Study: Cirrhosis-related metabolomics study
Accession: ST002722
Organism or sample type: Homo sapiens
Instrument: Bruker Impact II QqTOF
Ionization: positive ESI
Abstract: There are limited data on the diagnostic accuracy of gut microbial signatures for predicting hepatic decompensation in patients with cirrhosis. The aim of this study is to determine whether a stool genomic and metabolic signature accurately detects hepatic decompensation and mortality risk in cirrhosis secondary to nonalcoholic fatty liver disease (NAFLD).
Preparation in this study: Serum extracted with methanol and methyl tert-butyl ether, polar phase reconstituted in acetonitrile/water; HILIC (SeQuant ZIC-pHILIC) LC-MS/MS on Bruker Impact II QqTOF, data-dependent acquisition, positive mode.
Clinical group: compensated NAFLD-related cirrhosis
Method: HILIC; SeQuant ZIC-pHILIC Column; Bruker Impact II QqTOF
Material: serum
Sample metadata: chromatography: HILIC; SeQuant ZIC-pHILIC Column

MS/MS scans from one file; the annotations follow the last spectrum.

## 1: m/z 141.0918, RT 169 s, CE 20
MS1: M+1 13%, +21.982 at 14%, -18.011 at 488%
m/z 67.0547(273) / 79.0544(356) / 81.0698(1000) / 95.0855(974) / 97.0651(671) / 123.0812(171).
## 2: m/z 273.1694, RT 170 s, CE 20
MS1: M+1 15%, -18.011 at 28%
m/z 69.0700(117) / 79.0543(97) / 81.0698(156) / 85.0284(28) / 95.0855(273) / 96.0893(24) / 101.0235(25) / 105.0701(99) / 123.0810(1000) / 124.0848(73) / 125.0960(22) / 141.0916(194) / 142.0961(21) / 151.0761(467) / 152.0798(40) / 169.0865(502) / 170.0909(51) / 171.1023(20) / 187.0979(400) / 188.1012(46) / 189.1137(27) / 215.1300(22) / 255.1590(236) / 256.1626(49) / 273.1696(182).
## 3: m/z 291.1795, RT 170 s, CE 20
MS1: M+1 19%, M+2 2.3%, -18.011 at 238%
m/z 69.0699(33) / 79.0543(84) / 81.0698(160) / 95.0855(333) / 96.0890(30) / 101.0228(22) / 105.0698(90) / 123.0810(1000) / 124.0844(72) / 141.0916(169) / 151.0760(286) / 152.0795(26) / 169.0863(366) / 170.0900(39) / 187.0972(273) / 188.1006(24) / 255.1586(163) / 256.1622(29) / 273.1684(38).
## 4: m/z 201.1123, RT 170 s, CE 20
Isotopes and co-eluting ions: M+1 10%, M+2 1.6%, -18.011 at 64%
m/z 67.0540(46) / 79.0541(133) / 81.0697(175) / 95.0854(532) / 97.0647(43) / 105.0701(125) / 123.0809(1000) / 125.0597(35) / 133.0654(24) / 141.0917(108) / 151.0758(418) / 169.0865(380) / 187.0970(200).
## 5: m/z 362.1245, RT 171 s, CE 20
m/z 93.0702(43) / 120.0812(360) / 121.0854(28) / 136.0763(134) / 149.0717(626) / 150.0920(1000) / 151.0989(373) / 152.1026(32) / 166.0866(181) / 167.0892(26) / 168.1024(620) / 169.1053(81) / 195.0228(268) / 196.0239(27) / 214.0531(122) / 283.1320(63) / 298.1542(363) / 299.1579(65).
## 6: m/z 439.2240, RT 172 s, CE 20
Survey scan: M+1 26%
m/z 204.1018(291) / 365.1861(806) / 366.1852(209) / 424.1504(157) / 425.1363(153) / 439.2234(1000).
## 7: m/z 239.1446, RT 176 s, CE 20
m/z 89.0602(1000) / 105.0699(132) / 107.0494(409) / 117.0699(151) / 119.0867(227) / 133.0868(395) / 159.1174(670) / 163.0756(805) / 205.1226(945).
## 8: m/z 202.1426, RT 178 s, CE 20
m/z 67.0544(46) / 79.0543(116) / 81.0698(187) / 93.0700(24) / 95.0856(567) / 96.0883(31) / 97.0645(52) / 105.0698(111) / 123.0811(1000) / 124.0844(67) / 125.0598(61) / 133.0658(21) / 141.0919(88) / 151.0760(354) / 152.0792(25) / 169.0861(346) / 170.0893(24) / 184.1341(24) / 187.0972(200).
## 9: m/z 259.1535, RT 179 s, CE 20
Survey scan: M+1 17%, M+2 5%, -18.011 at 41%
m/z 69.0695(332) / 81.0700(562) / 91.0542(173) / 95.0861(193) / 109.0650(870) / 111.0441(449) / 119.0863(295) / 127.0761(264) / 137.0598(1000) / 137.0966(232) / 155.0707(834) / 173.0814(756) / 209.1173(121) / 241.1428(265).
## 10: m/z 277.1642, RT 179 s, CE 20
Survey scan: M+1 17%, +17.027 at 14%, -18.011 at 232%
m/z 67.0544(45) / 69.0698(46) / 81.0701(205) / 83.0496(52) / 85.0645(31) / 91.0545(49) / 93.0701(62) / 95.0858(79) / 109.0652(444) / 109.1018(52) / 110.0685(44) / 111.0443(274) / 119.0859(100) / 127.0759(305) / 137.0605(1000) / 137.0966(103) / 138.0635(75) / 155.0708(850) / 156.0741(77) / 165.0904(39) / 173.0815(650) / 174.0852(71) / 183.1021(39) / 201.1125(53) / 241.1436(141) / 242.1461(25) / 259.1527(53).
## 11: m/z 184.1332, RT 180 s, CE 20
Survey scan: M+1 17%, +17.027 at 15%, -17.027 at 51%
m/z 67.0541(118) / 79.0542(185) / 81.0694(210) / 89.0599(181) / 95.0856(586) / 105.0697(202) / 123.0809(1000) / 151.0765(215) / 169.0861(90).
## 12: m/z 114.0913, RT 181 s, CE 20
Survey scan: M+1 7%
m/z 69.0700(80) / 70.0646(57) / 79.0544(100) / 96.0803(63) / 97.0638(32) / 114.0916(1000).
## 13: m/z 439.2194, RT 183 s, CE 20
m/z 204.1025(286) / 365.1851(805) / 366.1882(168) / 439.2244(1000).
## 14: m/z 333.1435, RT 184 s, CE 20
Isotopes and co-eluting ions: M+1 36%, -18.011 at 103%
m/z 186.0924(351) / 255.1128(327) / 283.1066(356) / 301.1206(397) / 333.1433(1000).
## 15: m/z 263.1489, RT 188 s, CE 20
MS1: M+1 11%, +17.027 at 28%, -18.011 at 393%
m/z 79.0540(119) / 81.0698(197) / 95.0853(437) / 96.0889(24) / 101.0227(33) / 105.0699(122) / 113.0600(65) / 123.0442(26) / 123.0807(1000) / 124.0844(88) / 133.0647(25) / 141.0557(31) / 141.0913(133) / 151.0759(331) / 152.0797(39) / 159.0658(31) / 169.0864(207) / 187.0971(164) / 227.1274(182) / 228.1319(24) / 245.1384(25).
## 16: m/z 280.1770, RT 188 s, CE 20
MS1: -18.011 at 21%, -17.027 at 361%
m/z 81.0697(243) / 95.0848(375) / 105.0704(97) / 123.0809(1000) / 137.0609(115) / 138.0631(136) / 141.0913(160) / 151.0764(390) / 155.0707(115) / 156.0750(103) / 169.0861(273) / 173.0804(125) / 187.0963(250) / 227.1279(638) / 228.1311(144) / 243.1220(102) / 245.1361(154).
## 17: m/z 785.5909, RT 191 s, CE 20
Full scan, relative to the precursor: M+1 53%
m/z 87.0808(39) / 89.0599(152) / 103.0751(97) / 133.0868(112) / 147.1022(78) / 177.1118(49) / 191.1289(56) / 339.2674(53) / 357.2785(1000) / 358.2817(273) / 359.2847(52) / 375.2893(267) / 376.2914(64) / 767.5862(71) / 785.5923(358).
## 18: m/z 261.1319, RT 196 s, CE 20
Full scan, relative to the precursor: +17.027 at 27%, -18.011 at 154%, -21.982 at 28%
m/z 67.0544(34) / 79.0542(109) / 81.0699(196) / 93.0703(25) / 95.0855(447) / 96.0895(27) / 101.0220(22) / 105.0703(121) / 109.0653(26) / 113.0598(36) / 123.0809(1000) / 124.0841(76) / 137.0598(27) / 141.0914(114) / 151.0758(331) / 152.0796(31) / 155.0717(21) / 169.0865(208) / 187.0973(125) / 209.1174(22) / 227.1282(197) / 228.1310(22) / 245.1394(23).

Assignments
1 (141.0918): Ion formula C8H13O2+; adduct and structure open.
Peaks:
m/z 67.0547 C5H7+ (loss of C3H6O2)
m/z 79.0544 C6H7+ (loss of C2H6O2)
m/z 81.0698 C6H9+ (loss of C2H4O2)
m/z 95.0855 C7H11+ (loss of CH2O2)
m/z 97.0651 C6H9O+ (loss of C2H4O)
m/z 123.0812 C8H11O+ (loss of H2O)
2 (273.1694): Ion formula C14H25O5+; adduct and structure open.
Peaks:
m/z 69.0700 C5H9+
m/z 79.0543 C6H7+
m/z 81.0698 C6H9+
m/z 95.0855 C7H11+
m/z 105.0701 C8H9+
m/z 123.0810 C8H11O+
m/z 141.0916 C8H13O2+
m/z 169.0865 C9H13O3+
m/z 187.0979 C9H15O4+ (loss of C5H10O)
m/z 255.1590 C14H23O4+ (loss of H2O)
m/z 273.1696 C14H25O5+ precursor
3 (291.1795): Ion C14H27O6+, likely [M+H]+ of C14H26O6; structure open.
Peaks:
m/z 79.0543 C6H7+
m/z 81.0698 C6H9+
m/z 95.0855 C7H11+
m/z 105.0698 C8H9+
m/z 123.0810 C8H11O+
m/z 141.0916 C8H13O2+
m/z 151.0760 C9H11O2+
m/z 187.0972 C9H15O4+
m/z 255.1586 C14H23O4+ (loss of 2 H2O)
4 (201.1123): Ion formula C10H17O4+; adduct and structure open.
Peaks:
m/z 67.0540 C5H7+
m/z 79.0541 C6H7+
m/z 81.0697 C6H9+
m/z 95.0854 C7H11+
m/z 97.0647 C6H9O+
m/z 105.0701 C8H9+ (loss of C2H8O4)
m/z 123.0809 C8H11O+ (loss of C2H6O3)
m/z 141.0917 C8H13O2+ (loss of C2H4O2)
m/z 151.0758 C9H11O2+ (loss of CH6O2)
m/z 169.0865 C9H13O3+ (loss of CH4O)
m/z 187.0970 C9H15O4+ (loss of CH2)
5 (362.1245): Unassigned.
6 (439.2240): Ion C25H31N2O5+, likely [M+H]+ of C25H30N2O5; structure open. Likely class: Carboxylic acids and derivatives.
Possible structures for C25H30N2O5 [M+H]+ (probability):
CCOC(=O)C(CCc1ccccc1)NC1CCc2ccccc2N(CC(=O)OC)C1=O (in silico) (19%)
CCOC(=O)C(CCc1ccccc1)NC1CCCc2ccccc2N(CC(=O)O)C1=O (4%)
not listed (77%)
Peaks:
m/z 204.1018 C12H14NO2+
m/z 365.1861 C22H25N2O3+ (loss of C3H6O2)
m/z 439.2234 C25H31N2O5+ precursor
7 (239.1446): No annotation.
8 (202.1426): Ion formula C10H20NO3+; adduct and structure open.
Peaks:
m/z 67.0544 C5H7+
m/z 79.0543 C6H7+
m/z 81.0698 C6H9+
m/z 95.0856 C7H11+
m/z 97.0645 C6H9O+
m/z 105.0698 C8H9+ (loss of C2H11NO3)
m/z 123.0811 C8H11O+ (loss of C2H9NO2)
m/z 125.0598 C7H9O2+ (loss of C3H11NO)
m/z 141.0919 C8H13O2+ (loss of C2H7NO)
9 (259.1535): Ion formula C13H23O5+; adduct and structure open.
Peaks:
m/z 69.0695 C5H9+
m/z 81.0700 C6H9+
m/z 91.0542 C7H7+
m/z 95.0861 C7H11+
m/z 109.0650 C7H9O+
m/z 111.0441 C6H7O2+
m/z 119.0863 C9H11+
m/z 127.0761 C7H11O2+
m/z 137.0598 C8H9O2+
m/z 137.0966 C9H13O+
m/z 155.0707 C8H11O3+
m/z 173.0814 C8H13O4+ (loss of C5H10O)
m/z 209.1173 C12H17O3+ (loss of CH6O2)
m/z 241.1428 C13H21O4+ (loss of H2O)
10 (277.1642): Ion formula C13H25O6+; adduct and structure open. This ion alone may not settle the call.
Peaks:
m/z 67.0544 C5H7+
m/z 69.0698 C5H9+
m/z 81.0701 C6H9+
m/z 83.0496 C5H7O+
m/z 91.0545 C7H7+
m/z 93.0701 C7H9+
m/z 95.0858 C7H11+
m/z 109.0652 C7H9O+
m/z 109.1018 C8H13+
m/z 111.0443 C6H7O2+
m/z 119.0859 C9H11+
m/z 127.0759 C7H11O2+
m/z 137.0605 C8H9O2+
m/z 137.0966 C9H13O+
m/z 173.0815 C8H13O4+
m/z 201.1125 C10H17O4+ (loss of C3H8O2)
m/z 241.1436 C13H21O4+ (loss of 2 H2O)
m/z 259.1527 C13H23O5+ (loss of H2O)
11 (184.1332): Ion formula C10H18NO2+; adduct and structure open.
Peaks:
m/z 67.0541 C5H7+
m/z 79.0542 C6H7+
m/z 81.0694 C6H9+
m/z 95.0856 C7H11+ (loss of C3H7NO2)
m/z 105.0697 C8H9+ (loss of C2H9NO2)
m/z 123.0809 C8H11O+ (loss of C2H7NO)
12 (114.0913): Ion formula C6H12NO+; adduct and structure open.
Peaks:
m/z 69.0700 C5H9+ (loss of CH3NO)
m/z 70.0646 C4H8N+ (loss of C2H4O)
m/z 79.0544 C6H7+ (loss of H2O + NH3)
m/z 96.0803 C6H10N+ (loss of H2O)
m/z 97.0638 C6H9O+ (loss of NH3)
m/z 114.0916 C6H12NO+ precursor
13 (439.2194): Ion C25H31N2O5+, likely [M+H]+ of C25H30N2O5; structure open. Likely class: Carboxylic acids and derivatives.
Possible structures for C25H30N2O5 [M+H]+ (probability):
CCOC(=O)C(CCc1ccccc1)NC1CCc2ccccc2N(CC(=O)OC)C1=O (in silico) (19%)
CCOC(=O)C(CCc1ccccc1)NC1CCCc2ccccc2N(CC(=O)O)C1=O (4%)
not listed (77%)
Peaks:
m/z 204.1025 C12H14NO2+
m/z 365.1851 C22H25N2O3+ (loss of C3H6O2)
m/z 439.2244 C25H31N2O5+ precursor
14 (333.1435): Ion C17H21N2O5+, likely [M+H]+ of C17H20N2O5; structure open.
Possible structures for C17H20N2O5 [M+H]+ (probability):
COC(=O)C1=C(Nc2ccc3c(c2)CC(C)O3)C(=O)N(CCO)C1 (11%)
COC(=O)C1=C(Nc2ccc3c(c2)CC(O)C3)C(=O)N(CCO)C1 (5%)
not listed (84%)
Peaks:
m/z 186.0924 C12H12NO+
m/z 255.1128 C15H15N2O2+ (loss of C2H6O3)
m/z 283.1066 C16H15N2O3+ (loss of CH6O2)
m/z 301.1206 C16H17N2O4+ (loss of CH4O)
m/z 333.1433 C17H21N2O5+ precursor
15 (263.1489): Ion C12H23O6+, likely [M+H]+ of C12H22O6; structure open.
Peaks:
m/z 79.0540 C6H7+
m/z 81.0698 C6H9+
m/z 95.0853 C7H11+
m/z 105.0699 C8H9+
m/z 113.0600 C6H9O2+
m/z 123.0807 C8H11O+
m/z 141.0913 C8H13O2+
m/z 151.0759 C9H11O2+
m/z 169.0864 C9H13O3+ (loss of C3H10O3)
m/z 187.0971 C9H15O4+ (loss of C3H8O2)
m/z 227.1274 C12H19O4+ (loss of 2 H2O)
16 (280.1770): Ion formula C12H26NO6+; adduct and structure open. This ion alone may not settle the call.
Peaks:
m/z 81.0697 C6H9+
m/z 95.0848 C7H11+
m/z 105.0704 C8H9+
m/z 123.0809 C8H11O+
m/z 137.0609 C8H9O2+
m/z 141.0913 C8H13O2+
m/z 151.0764 C9H11O2+
m/z 169.0861 C9H13O3+
m/z 187.0963 C9H15O4+ (loss of C3H11NO2)
m/z 227.1279 C12H19O4+ (loss of 2 H2O + NH3)
m/z 245.1361 C12H21O5+ (loss of H2O + NH3)
17 (785.5909): Ion formula C48H81O8+; adduct and structure open.
Peaks:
m/z 103.0751 C5H11O2+
m/z 147.1022 C7H15O3+
m/z 191.1289 C9H19O4+
m/z 339.2674 C24H35O+
m/z 357.2785 C24H37O2+
m/z 375.2893 C24H39O3+
m/z 767.5862 C48H79O7+ (loss of H2O)
m/z 785.5923 C48H81O8+ precursor
18 (261.1319): Ion formula C12H21O6+; adduct and structure open.
Peaks:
m/z 79.0542 C6H7+
m/z 81.0699 C6H9+
m/z 95.0855 C7H11+
m/z 105.0703 C8H9+
m/z 123.0809 C8H11O+
m/z 141.0914 C8H13O2+
m/z 151.0758 C9H11O2+
m/z 169.0865 C9H13O3+ (loss of C3H8O3)
m/z 187.0973 C9H15O4+ (loss of C3H6O2)
